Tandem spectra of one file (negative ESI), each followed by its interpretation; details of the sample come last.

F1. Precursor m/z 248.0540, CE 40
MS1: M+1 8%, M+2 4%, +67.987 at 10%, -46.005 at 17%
strong (>30%): 180.0659 [C9H10NO3- loss of CHNaO2]
medium (5-30%): 72.0078 [C2H2NO2- loss of C8H9NaO3] 93.0342 [C6H5O- loss of C4H6NNaO4] 119.0490 [C8H7O- loss of C2H4NNaO4] 163.0390 [C9H7O3- loss of CH4NNaO2] 202.0478 [C9H9NNaO3- loss of CH2O2] 248.0534 [precursor]
weak (<5%): 107.0502
Annotation?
The ion is C10H11NNaO5-. Likely class: Carboxylic acids and derivatives. Another ion of the same compound would help confirm this. Confidence 0.98. Retention 2.9 min.

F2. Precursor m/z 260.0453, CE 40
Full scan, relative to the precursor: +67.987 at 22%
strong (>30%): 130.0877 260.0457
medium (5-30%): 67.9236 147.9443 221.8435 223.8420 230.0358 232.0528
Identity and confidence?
Unknown. Retention 3.2 min.

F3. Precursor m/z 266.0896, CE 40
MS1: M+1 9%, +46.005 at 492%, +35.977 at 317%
strong (>30%): 134.0462 [C5H4N5- loss of C5H8O4] 266.0898 [precursor]
medium (5-30%): 150.0412 [C5H4N5O- loss of C5H8O3] 219.8479 219.9859
weak (<5%): 107.0358 237.9963
What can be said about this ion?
The ion is C10H12N5O4-. Confidence 1.00. Retention 3.5 min.

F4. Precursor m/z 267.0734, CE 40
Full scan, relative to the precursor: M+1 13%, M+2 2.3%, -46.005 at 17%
strong (>30%): 135.0302 [C5H3N4O- loss of C5H8O4] 267.0728 [precursor]
medium (5-30%): 151.0263
weak (<5%): 70.0231 108.0202 184.8842
What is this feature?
The ion is C10H11N4O5-. Confidence 1.00. Retention 4.1 min.

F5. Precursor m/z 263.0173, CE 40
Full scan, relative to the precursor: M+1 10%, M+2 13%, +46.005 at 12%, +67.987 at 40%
strong (>30%): 137.0234 [C7H5O3- loss of C3H3NaO4]
medium (5-30%): 123.0454 125.0233 [C6H5O3- loss of C4H3NaO4] 181.0133 [C8H5O5- loss of C2H3NaO2] 219.0285 263.0203
weak (<5%): 195.0306 202.9973
What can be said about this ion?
The ion is C10H8NaO7-. Another ion of the same compound would help confirm this. Confidence 0.92. Retention 4.7 min.

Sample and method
Species: Triticum aestivum
Mass spectrometer: Thermo Q Exactive HF-X Orbitrap
Study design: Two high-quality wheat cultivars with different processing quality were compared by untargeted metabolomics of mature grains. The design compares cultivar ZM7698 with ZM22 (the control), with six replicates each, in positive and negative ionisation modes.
Strain: Zhengmai 7698
Method: negative polarity, C18
Extract: 80% methanol
Material: grain
Sample metadata: sample source: wheat grains
Data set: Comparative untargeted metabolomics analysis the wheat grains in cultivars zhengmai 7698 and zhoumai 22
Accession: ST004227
